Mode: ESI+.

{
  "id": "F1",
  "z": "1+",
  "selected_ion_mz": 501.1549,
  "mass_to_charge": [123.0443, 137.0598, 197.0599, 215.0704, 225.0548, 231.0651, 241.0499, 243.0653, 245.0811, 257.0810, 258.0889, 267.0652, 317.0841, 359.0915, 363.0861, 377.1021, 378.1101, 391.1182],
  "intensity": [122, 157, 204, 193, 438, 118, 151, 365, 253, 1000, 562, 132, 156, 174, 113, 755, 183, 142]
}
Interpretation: Ion formula C29H25O8+; adduct and structure open. Possibly formed in the source. Confidence 1.00. RT 4.6 min.
Peak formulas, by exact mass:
123.0443: C7H7O2+
137.0598: C8H9O2+
197.0599: C13H9O2+
215.0704: C13H11O3+
225.0548: C14H9O3+
231.0651: C13H11O4+
241.0499: C14H9O4+
243.0653: C14H11O4+
245.0811: C14H13O4+
257.0810: C15H13O4+
258.0889: C15H14O4+•
267.0652: C16H11O4+
359.0915: C22H15O5+
363.0861: C21H15O6+
377.1021: C22H17O6+
378.1101: C22H18O6+•
391.1182: C23H19O6+

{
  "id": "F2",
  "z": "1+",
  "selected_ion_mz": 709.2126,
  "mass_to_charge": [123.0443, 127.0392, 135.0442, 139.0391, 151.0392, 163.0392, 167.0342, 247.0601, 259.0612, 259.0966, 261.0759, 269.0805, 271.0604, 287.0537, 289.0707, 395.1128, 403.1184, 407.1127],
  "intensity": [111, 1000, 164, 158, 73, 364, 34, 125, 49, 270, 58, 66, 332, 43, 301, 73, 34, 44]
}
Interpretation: Likely formula C36H36O15 ([M+H]+, ion C36H37O15+). Confidence 0.97. RT 4.6 min.
Peak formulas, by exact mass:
123.0443: C7H7O2+
127.0392: C6H7O3+
135.0442: C8H7O2+
139.0391: C7H7O3+
151.0392: C8H7O3+
163.0392: C9H7O3+
247.0601: C13H11O5+
259.0612: C14H11O5+
259.0966: C15H15O4+
261.0759: C14H13O5+
269.0805: C16H13O4+
271.0604: C15H11O5+
289.0707: C15H13O6+
395.1128: C22H19O7+
407.1127: C23H19O7+

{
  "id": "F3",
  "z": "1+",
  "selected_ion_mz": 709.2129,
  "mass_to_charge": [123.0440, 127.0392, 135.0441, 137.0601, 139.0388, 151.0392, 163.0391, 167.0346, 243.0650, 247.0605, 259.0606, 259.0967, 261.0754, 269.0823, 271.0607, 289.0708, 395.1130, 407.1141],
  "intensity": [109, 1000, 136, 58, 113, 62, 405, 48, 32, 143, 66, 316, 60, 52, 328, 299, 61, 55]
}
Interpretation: Likely formula C36H36O15 ([M+H]+, ion C36H37O15+). Confidence 0.97. RT 4.6 min.
Peak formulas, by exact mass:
123.0440: C7H7O2+
127.0392: C6H7O3+
135.0441: C8H7O2+
137.0601: C8H9O2+
139.0388: C7H7O3+
151.0392: C8H7O3+
163.0391: C9H7O3+
167.0346: C8H7O4+
247.0605: C13H11O5+
259.0606: C14H11O5+
259.0967: C15H15O4+
261.0754: C14H13O5+
269.0823: C16H13O4+
271.0607: C15H11O5+
289.0708: C15H13O6+
395.1130: C22H19O7+
407.1141: C23H19O7+

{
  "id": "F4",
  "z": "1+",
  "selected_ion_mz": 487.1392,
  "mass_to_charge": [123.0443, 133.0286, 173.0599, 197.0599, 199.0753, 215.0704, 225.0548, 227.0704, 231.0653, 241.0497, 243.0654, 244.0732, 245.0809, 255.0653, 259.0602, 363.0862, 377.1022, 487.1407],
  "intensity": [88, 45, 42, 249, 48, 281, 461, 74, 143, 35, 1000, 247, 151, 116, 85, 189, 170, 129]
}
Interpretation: Ion formula C28H23O8+; adduct and structure open. Possibly formed in the source. Confidence 1.00. RT 4.6 min.
Peak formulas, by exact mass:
123.0443: C7H7O2+
133.0286: C8H5O2+
173.0599: C11H9O2+
197.0599: C13H9O2+
199.0753: C13H11O2+
215.0704: C13H11O3+
225.0548: C14H9O3+
227.0704: C14H11O3+
231.0653: C13H11O4+
243.0654: C14H11O4+
244.0732: C14H12O4+•
245.0809: C14H13O4+
255.0653: C15H11O4+
259.0602: C14H11O5+
363.0862: C21H15O6+
377.1022: C22H17O6+
487.1407: C28H23O8+ precursor

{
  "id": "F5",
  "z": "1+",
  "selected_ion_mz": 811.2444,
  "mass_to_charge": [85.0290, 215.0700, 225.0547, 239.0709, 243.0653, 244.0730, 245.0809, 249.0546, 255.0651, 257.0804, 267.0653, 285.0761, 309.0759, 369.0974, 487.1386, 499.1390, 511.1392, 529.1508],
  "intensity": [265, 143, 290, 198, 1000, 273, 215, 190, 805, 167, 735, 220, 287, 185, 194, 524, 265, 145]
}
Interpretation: Likely formula C40H42O18 ([M+H]+, ion C40H43O18+). Confidence 0.99. RT 4.6 min.
Peak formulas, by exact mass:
85.0290: C4H5O2+
215.0700: C13H11O3+
225.0547: C14H9O3+
239.0709: C15H11O3+
243.0653: C14H11O4+
244.0730: C14H12O4+•
245.0809: C14H13O4+
249.0546: C16H9O3+
255.0651: C15H11O4+
257.0804: C15H13O4+
267.0653: C16H11O4+
285.0761: C16H13O5+
309.0759: C18H13O5+
369.0974: C20H17O7+
487.1386: C28H23O8+
499.1390: C29H23O8+
511.1392: C30H23O8+
529.1508: C30H25O9+

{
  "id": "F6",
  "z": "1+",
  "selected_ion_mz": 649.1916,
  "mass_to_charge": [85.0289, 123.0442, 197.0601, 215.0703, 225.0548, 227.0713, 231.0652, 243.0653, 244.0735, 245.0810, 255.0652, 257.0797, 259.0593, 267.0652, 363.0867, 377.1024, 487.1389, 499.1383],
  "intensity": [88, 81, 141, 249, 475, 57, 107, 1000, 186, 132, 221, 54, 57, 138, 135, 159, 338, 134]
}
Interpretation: Likely formula C34H32O13 ([M+H]+, ion C34H33O13+). Confidence 1.00. RT 4.6 min.
Peak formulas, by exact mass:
85.0289: C4H5O2+
123.0442: C7H7O2+
197.0601: C13H9O2+
215.0703: C13H11O3+
225.0548: C14H9O3+
227.0713: C14H11O3+
231.0652: C13H11O4+
243.0653: C14H11O4+
244.0735: C14H12O4+•
245.0810: C14H13O4+
255.0652: C15H11O4+
257.0797: C15H13O4+
259.0593: C14H11O5+
267.0652: C16H11O4+
363.0867: C21H15O6+
377.1024: C22H17O6+
487.1389: C28H23O8+
499.1383: C29H23O8+

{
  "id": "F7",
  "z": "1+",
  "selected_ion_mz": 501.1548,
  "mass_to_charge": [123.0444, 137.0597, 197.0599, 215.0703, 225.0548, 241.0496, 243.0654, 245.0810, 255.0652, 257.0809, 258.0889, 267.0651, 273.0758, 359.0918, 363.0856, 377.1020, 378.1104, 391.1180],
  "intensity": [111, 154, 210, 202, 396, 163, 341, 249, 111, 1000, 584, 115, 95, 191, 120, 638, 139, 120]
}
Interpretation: Ion formula C29H25O8+; adduct and structure open. Possibly formed in the source. Confidence 1.00. RT 4.6 min.
Peak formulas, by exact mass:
123.0444: C7H7O2+
137.0597: C8H9O2+
197.0599: C13H9O2+
215.0703: C13H11O3+
225.0548: C14H9O3+
241.0496: C14H9O4+
243.0654: C14H11O4+
245.0810: C14H13O4+
255.0652: C15H11O4+
257.0809: C15H13O4+
258.0889: C15H14O4+•
267.0651: C16H11O4+
273.0758: C15H13O5+
359.0918: C22H15O5+
363.0856: C21H15O6+
377.1020: C22H17O6+
378.1104: C22H18O6+•
391.1180: C23H19O6+

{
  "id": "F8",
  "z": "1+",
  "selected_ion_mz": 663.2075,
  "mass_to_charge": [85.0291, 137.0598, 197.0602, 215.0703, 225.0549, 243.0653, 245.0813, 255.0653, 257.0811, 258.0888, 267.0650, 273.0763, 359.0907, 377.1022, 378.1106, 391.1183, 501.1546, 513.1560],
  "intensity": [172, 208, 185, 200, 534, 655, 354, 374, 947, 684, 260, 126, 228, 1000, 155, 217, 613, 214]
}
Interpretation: Likely formula C35H34O13 ([M+H]+, ion C35H35O13+). Confidence 1.00. RT 4.6 min.
Peak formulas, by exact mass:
85.0291: C4H5O2+
137.0598: C8H9O2+
197.0602: C13H9O2+
215.0703: C13H11O3+
225.0549: C14H9O3+
243.0653: C14H11O4+
245.0813: C14H13O4+
255.0653: C15H11O4+
257.0811: C15H13O4+
258.0888: C15H14O4+•
267.0650: C16H11O4+
273.0763: C15H13O5+
359.0907: C22H15O5+
377.1022: C22H17O6+
378.1106: C22H18O6+•
391.1183: C23H19O6+
501.1546: C29H25O8+
513.1560: C30H25O8+

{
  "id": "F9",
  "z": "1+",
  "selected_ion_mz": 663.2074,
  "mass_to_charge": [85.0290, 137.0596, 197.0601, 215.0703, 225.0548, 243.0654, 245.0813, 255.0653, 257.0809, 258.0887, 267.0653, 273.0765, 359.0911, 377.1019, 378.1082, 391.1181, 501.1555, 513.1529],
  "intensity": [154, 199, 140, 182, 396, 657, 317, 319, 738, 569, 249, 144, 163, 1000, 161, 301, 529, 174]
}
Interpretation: Likely formula C35H34O13 ([M+H]+, ion C35H35O13+). Confidence 1.00. RT 4.6 min.
Peak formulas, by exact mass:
85.0290: C4H5O2+
137.0596: C8H9O2+
197.0601: C13H9O2+
215.0703: C13H11O3+
225.0548: C14H9O3+
243.0654: C14H11O4+
245.0813: C14H13O4+
255.0653: C15H11O4+
257.0809: C15H13O4+
258.0887: C15H14O4+•
267.0653: C16H11O4+
273.0765: C15H13O5+
359.0911: C22H15O5+
377.1019: C22H17O6+
391.1181: C23H19O6+
501.1555: C29H25O8+
513.1529: C30H25O8+

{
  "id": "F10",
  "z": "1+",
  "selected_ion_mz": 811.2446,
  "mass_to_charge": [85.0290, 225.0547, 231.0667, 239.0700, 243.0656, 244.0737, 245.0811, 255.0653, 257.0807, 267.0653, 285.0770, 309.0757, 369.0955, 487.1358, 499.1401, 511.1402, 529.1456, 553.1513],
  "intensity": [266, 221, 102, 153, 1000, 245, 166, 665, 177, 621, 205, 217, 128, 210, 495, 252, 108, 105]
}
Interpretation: Likely formula C40H42O18 ([M+H]+, ion C40H43O18+). Confidence 0.99. RT 4.6 min.
Peak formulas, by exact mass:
85.0290: C4H5O2+
225.0547: C14H9O3+
239.0700: C15H11O3+
243.0656: C14H11O4+
244.0737: C14H12O4+•
245.0811: C14H13O4+
255.0653: C15H11O4+
257.0807: C15H13O4+
267.0653: C16H11O4+
285.0770: C16H13O5+
309.0757: C18H13O5+
369.0955: C20H17O7+
499.1401: C29H23O8+
511.1402: C30H23O8+
553.1513: C32H25O9+

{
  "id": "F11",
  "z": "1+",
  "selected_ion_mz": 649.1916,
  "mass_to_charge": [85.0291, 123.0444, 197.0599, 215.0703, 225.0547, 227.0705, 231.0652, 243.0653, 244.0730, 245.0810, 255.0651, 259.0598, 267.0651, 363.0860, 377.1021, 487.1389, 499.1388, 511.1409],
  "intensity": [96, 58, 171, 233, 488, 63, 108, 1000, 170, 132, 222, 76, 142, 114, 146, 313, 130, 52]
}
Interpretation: Likely formula C34H32O13 ([M+H]+, ion C34H33O13+). Confidence 1.00. RT 4.6 min.
Peak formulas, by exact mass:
85.0291: C4H5O2+
123.0444: C7H7O2+
197.0599: C13H9O2+
215.0703: C13H11O3+
225.0547: C14H9O3+
227.0705: C14H11O3+
231.0652: C13H11O4+
243.0653: C14H11O4+
244.0730: C14H12O4+•
245.0810: C14H13O4+
255.0651: C15H11O4+
259.0598: C14H11O5+
267.0651: C16H11O4+
363.0860: C21H15O6+
377.1021: C22H17O6+
487.1389: C28H23O8+
499.1388: C29H23O8+
511.1409: C30H23O8+

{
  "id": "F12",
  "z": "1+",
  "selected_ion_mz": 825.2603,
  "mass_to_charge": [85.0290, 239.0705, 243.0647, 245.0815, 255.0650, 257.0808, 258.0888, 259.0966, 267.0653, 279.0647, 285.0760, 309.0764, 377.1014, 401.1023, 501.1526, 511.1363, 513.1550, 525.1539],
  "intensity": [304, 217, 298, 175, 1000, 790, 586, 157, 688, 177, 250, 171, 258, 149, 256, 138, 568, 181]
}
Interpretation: Likely formula C41H44O18 ([M+H]+, ion C41H45O18+). Confidence 0.98. RT 4.6 min.
Peak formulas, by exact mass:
85.0290: C4H5O2+
239.0705: C15H11O3+
243.0647: C14H11O4+
245.0815: C14H13O4+
255.0650: C15H11O4+
257.0808: C15H13O4+
258.0888: C15H14O4+•
259.0966: C15H15O4+
267.0653: C16H11O4+
279.0647: C17H11O4+
285.0760: C16H13O5+
309.0764: C18H13O5+
377.1014: C22H17O6+
401.1023: C24H17O6+
501.1526: C29H25O8+
513.1550: C30H25O8+
525.1539: C31H25O8+

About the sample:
Organism: Picea glauca
Mass spectrometer: Orbitrap Fusion
This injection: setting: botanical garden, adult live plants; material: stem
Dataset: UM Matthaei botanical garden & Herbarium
Keywords: Plant peptides
